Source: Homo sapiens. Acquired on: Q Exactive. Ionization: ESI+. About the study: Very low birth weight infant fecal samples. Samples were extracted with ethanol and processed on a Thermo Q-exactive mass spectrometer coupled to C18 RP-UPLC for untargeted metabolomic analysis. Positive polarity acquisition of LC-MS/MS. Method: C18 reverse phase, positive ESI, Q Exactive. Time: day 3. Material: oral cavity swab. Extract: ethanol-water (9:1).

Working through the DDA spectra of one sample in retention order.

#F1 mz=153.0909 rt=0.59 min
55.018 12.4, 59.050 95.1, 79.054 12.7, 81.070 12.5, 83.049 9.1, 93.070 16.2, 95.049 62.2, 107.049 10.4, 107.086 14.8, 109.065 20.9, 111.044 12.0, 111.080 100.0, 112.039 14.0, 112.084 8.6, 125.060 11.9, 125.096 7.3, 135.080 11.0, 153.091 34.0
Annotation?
The ion is C9H13O2+. (p = 1.00).
Assigned peaks: 55.018 C3H3O+; 59.050 C3H7O+; 79.054 C6H7+; 81.070 C6H9+; 83.049 C5H7O+; 93.070 C7H9+; 95.049 C6H7O+; 107.049 C7H7O+; 107.086 C8H11+; 109.065 C7H9O+; 111.044 C6H7O2+; 111.080 C7H11O+; 125.060 C7H9O2+

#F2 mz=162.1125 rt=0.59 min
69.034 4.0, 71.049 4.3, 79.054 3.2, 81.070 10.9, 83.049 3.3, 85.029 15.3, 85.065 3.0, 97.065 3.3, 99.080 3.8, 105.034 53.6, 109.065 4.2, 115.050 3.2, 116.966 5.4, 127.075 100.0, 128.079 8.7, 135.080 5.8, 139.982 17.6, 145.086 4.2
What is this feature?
C7H16NO3+; most likely C7H12O3 as [M+NH4]+. No structure assigned. (p = 0.93).
Assigned peaks: 69.034 C4H5O+; 71.049 C4H7O+; 81.070 C6H9+; 85.029 C4H5O2+; 109.065 C7H9O+; 127.075 C7H11O2+; 145.086 C7H13O3+

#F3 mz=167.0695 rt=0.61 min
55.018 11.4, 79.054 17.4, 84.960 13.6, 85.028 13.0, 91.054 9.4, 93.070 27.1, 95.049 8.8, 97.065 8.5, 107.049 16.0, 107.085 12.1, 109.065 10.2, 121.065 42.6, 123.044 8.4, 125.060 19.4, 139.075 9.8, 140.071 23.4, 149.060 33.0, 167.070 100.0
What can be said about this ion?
The ion is C9H11O3+. May be an in-source fragment. (p = 1.00).
Assigned peaks: 55.018 C3H3O+; 79.054 C6H7+; 85.028 C4H5O2+; 91.054 C7H7+; 93.070 C7H9+; 95.049 C6H7O+; 97.065 C6H9O+; 107.049 C7H7O+; 109.065 C7H9O+; 121.065 C8H9O+; 123.044 C7H7O2+; 125.060 C7H9O2+; 139.075 C8H11O2+; 149.060 C9H9O2+; 167.070 C9H11O3+ (precursor)

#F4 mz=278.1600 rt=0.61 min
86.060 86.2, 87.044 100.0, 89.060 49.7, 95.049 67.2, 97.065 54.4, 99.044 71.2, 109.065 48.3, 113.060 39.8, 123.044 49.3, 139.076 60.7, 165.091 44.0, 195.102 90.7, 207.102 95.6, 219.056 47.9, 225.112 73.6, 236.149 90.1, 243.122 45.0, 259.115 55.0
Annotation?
The ion is C12H24NO6+. (p = 0.94).
Assigned peaks: 87.044 C4H7O2+; 89.060 C4H9O2+; 95.049 C6H7O+; 97.065 C6H9O+; 99.044 C5H7O2+; 109.065 C7H9O+; 113.060 C6H9O2+; 123.044 C7H7O2+; 139.076 C8H11O2+; 165.091 C10H13O2+; 195.102 C11H15O3+; 207.102 C12H15O3+; 225.112 C12H17O4+; 236.149 C10H22NO5+; 243.122 C12H19O5+

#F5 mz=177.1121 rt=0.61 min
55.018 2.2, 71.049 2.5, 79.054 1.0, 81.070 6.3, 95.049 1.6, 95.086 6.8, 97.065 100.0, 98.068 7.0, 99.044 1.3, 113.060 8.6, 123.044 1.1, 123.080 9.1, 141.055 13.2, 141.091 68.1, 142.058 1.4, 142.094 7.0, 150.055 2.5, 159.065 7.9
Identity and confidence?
C8H17O4+; most likely C8H16O4 as [M+H]+. No structure assigned. (p = 0.95).
Candidates for C8H16O4 [M+H]+, with the chance of each: CC(O)C1(O)CCC(O)OC1C (in silico) (0.08); 2,3-Dihydropyrenophorolic acid, CC(O)CCC(O)CCC(=O)O (0.04); not listed (0.88)
Assigned peaks: 81.070 C6H9+; 95.086 C7H11+; 97.065 C6H9O+; 113.060 C6H9O2+; 141.091 C8H13O2+

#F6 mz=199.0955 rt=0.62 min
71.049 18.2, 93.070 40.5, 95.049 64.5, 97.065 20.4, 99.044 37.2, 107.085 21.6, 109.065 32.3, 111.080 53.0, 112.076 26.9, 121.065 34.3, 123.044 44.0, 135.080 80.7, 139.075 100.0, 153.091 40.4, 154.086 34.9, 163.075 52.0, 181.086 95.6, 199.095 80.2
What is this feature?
The ion is C10H15O4+. (p = 1.00).
Assigned peaks: 71.049 C4H7O+; 93.070 C7H9+; 95.049 C6H7O+; 97.065 C6H9O+; 99.044 C5H7O2+; 107.085 C8H11+; 109.065 C7H9O+; 111.080 C7H11O+; 121.065 C8H9O+; 123.044 C7H7O2+; 139.075 C8H11O2+; 163.075 C10H11O2+; 181.086 C10H13O3+; 199.095 C10H15O4+ (precursor)

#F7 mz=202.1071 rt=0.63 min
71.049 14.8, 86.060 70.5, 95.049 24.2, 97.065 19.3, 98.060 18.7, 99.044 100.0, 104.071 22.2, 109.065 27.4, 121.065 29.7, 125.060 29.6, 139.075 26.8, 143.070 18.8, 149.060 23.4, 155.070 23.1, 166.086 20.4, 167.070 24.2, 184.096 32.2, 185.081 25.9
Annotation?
The ion is C9H16NO4+. (p = 1.00).
Assigned peaks: 71.049 C4H7O+; 86.060 C4H8NO+; 95.049 C6H7O+; 97.065 C6H9O+; 98.060 C5H8NO+; 99.044 C5H7O2+; 104.071 C4H10NO2+; 109.065 C7H9O+; 121.065 C8H9O+; 125.060 C7H9O2+; 139.075 C8H11O2+; 143.070 C7H11O3+; 149.060 C9H9O2+; 155.070 C8H11O3+; 166.086 C9H12NO2+; 167.070 C9H11O3+; 184.096 C9H14NO3+; 185.081 C9H13O4+

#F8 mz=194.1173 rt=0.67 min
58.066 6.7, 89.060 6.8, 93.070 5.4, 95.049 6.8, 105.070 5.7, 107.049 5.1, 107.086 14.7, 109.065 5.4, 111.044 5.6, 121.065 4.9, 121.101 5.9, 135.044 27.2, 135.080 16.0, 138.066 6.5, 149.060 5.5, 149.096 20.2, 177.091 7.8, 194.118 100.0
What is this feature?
The ion is C11H16NO2+. (p = 1.00).
Assigned peaks: 93.070 C7H9+; 95.049 C6H7O+; 105.070 C8H9+; 107.049 C7H7O+; 107.086 C8H11+; 109.065 C7H9O+; 111.044 C6H7O2+; 121.065 C8H9O+; 135.044 C8H7O2+; 149.060 C9H9O2+; 177.091 C11H13O2+; 194.118 C11H16NO2+ (precursor)

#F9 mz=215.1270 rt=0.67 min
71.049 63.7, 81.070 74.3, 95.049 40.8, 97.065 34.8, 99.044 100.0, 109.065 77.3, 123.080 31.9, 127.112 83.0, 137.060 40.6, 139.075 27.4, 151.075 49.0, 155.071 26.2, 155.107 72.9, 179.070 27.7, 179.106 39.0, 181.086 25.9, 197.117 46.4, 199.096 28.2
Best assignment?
C11H19O4+; most likely C11H18O4 as [M+H]+. No structure assigned. (p = 0.96).
Assigned peaks: 71.049 C4H7O+; 81.070 C6H9+; 95.049 C6H7O+; 97.065 C6H9O+; 99.044 C5H7O2+; 109.065 C7H9O+; 127.112 C8H15O+; 137.060 C8H9O2+; 139.075 C8H11O2+; 151.075 C9H11O2+; 155.071 C8H11O3+; 155.107 C9H15O2+; 179.106 C11H15O2+; 181.086 C10H13O3+; 197.117 C11H17O3+; 199.096 C10H15O4+

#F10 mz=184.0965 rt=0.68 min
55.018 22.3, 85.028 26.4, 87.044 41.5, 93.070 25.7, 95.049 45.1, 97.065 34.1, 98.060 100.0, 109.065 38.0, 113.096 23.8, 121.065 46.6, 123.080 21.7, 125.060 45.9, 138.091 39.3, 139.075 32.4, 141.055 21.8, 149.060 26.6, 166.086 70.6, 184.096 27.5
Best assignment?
The ion is C9H14NO3+. (p = 1.00).
Assigned peaks: 55.018 C3H3O+; 85.028 C4H5O2+; 87.044 C4H7O2+; 93.070 C7H9+; 95.049 C6H7O+; 97.065 C6H9O+; 98.060 C5H8NO+; 109.065 C7H9O+; 113.096 C7H13O+; 121.065 C8H9O+; 125.060 C7H9O2+; 138.091 C8H12NO+; 139.075 C8H11O2+; 141.055 C7H9O3+; 149.060 C9H9O2+; 166.086 C9H12NO2+; 184.096 C9H14NO3+ (precursor)

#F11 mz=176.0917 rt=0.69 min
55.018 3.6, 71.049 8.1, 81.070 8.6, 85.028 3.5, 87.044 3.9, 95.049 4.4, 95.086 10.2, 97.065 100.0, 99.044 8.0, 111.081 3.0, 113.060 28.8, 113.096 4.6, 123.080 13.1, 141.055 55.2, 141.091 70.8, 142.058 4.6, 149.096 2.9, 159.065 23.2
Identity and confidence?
The ion is C7H14NO4+. (p = 1.00).
Assigned peaks: 71.049 C4H7O+; 81.070 C6H9+; 95.049 C6H7O+; 97.065 C6H9O+; 99.044 C5H7O2+; 113.060 C6H9O2+; 141.055 C7H9O3+; 159.065 C7H11O4+

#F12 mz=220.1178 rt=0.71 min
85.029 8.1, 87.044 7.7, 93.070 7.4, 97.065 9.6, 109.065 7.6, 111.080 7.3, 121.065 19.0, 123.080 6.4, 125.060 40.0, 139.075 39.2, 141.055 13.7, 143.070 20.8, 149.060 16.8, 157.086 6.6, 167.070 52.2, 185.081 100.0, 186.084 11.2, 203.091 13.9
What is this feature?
C9H18NO5+; most likely C9H14O5 as [M+NH4]+. No structure assigned. (p = 0.98).
Candidates for C9H14O5 [M+NH4]+, with the chance of each: 3-hydroxy-4-(6-oxooxan-2-yl)butanoic acid, O=C(O)CC(O)CC1CCCC(=O)O1 (0.04); 4-oxononanedioic acid, O=C(O)CCCCC(=O)CCC(=O)O (0.04); O=C(O)CCC1CCC(CC(=O)O)O1 (in silico) (0.03); not listed (0.89)
Assigned peaks: 85.029 C4H5O2+; 87.044 C4H7O2+; 93.070 C7H9+; 97.065 C6H9O+; 109.065 C7H9O+; 111.080 C7H11O+; 121.065 C8H9O+; 125.060 C7H9O2+; 139.075 C8H11O2+; 141.055 C7H9O3+; 143.070 C7H11O3+; 149.060 C9H9O2+; 157.086 C8H13O3+; 167.070 C9H11O3+; 185.081 C9H13O4+; 203.091 C9H15O5+

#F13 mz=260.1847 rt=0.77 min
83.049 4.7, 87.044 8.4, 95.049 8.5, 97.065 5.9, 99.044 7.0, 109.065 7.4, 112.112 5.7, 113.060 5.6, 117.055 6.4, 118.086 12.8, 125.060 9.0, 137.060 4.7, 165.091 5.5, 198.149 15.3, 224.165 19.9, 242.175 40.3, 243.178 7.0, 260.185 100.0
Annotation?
Ion formula probably C13H26NO4+. (p = 0.85).
Assigned peaks: 83.049 C5H7O+; 87.044 C4H7O2+; 95.049 C6H7O+; 97.065 C6H9O+; 99.044 C5H7O2+; 109.065 C7H9O+; 112.112 C7H14N+; 113.060 C6H9O2+; 117.055 C5H9O3+; 118.086 C5H12NO2+; 125.060 C7H9O2+; 137.060 C8H9O2+; 165.091 C10H13O2+; 198.149 C11H20NO2+; 224.165 C13H22NO2+; 242.175 C13H24NO3+; 260.185 C13H26NO4+ (precursor)

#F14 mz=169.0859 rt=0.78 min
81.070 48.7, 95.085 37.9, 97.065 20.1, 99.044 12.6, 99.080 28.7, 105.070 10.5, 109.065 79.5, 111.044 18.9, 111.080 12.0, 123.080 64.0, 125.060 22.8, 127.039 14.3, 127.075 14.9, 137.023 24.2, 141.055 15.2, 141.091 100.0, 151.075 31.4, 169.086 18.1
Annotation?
The ion is C9H13O3+. (p = 1.00).
Assigned peaks: 81.070 C6H9+; 95.085 C7H11+; 97.065 C6H9O+; 99.044 C5H7O2+; 99.080 C6H11O+; 105.070 C8H9+; 109.065 C7H9O+; 111.044 C6H7O2+; 111.080 C7H11O+; 125.060 C7H9O2+; 127.039 C6H7O3+; 127.075 C7H11O2+; 141.055 C7H9O3+; 141.091 C8H13O2+; 151.075 C9H11O2+; 169.086 C9H13O3+ (precursor)

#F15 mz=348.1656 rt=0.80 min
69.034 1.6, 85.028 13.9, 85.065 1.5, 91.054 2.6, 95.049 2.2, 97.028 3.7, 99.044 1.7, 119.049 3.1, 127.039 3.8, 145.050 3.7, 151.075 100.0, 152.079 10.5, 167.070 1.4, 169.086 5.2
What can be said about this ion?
Tentative: Homovanillyl alcohol 4-O-glucoside (C15H22O8, [M+NH4]+), COc1cc(CCO)ccc1OC1OC(CO)C(O)C(O)C1O, or a close isomer. (Organic oxygen compounds > Organooxygen compounds).
Assigned peaks: 85.028 C4H5O2+; 91.054 C7H7+; 119.049 C8H7O+; 145.050 C6H9O4+; 151.075 C9H11O2+; 169.086 C9H13O3+

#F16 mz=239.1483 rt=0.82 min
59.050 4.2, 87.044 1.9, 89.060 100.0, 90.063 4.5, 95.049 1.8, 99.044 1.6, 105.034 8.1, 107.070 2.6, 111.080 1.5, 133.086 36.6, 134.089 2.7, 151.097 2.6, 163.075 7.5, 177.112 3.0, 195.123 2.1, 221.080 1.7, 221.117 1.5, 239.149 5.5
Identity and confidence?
The ion is C10H23O6+. Class: Organooxygen compounds. May be an in-source fragment. (p = 1.00).
Assigned peaks: 59.050 C3H7O+; 89.060 C4H9O2+; 105.034 C7H5O+; 239.149 C10H23O6+ (precursor)

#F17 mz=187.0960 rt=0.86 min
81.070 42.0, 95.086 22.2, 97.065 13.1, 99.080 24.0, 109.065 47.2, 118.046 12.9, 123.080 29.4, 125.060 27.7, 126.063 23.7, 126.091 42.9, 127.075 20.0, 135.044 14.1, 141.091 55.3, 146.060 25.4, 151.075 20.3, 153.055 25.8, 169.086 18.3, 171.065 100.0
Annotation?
The ion is C9H15O4+. May be an in-source fragment. (p = 1.00).
Assigned peaks: 81.070 C6H9+; 95.086 C7H11+; 97.065 C6H9O+; 99.080 C6H11O+; 109.065 C7H9O+; 125.060 C7H9O2+; 127.075 C7H11O2+; 135.044 C8H7O2+; 141.091 C8H13O2+; 151.075 C9H11O2+; 153.055 C8H9O3+; 169.086 C9H13O3+; 171.065 C8H11O4+

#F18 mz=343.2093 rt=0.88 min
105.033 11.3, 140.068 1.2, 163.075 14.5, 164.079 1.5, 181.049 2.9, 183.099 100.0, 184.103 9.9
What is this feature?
The ion is C16H32NaO6+. (p = 0.97).
Assigned peaks: 105.033 C7H5O+; 163.075 C10H11O2+; 183.099 C8H16NaO3+

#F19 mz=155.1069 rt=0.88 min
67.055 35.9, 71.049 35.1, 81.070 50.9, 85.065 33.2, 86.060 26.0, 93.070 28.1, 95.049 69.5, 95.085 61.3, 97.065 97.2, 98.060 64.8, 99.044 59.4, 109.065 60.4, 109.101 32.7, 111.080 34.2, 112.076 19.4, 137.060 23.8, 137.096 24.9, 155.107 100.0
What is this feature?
C9H15O2+; most likely C9H14O2 as [M+H]+. No structure assigned. (p = 0.94).
Assigned peaks: 67.055 C5H7+; 71.049 C4H7O+; 81.070 C6H9+; 85.065 C5H9O+; 93.070 C7H9+; 95.049 C6H7O+; 95.085 C7H11+; 97.065 C6H9O+; 99.044 C5H7O2+; 109.065 C7H9O+; 109.101 C8H13+; 111.080 C7H11O+; 155.107 C9H15O2+ (precursor)

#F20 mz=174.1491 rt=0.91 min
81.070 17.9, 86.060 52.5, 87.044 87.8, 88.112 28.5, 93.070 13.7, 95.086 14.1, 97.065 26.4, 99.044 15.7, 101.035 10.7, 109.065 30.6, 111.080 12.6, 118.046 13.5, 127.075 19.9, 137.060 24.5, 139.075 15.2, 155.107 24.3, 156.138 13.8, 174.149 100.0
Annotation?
C9H20NO2+; most likely C9H19NO2 as [M+H]+. No structure assigned. (p = 0.99).
Candidates for C9H19NO2 [M+H]+, with the chance of each: 4-(pentylamino)butanoic acid, CCCCCNCCCC(=O)O (0.37); 4-(3-methylbutylamino)butanoic acid, CC(C)CCNCCCC(=O)O (0.05); 4-(2-methylbutylamino)butanoic acid, CCC(C)CNCCCC(=O)O (0.04); not listed (0.54)
Assigned peaks: 81.070 C6H9+; 86.060 C4H8NO+; 87.044 C4H7O2+; 88.112 C5H14N+; 93.070 C7H9+; 95.086 C7H11+; 97.065 C6H9O+; 111.080 C7H11O+; 156.138 C9H18NO+; 174.149 C9H20NO2+ (precursor)
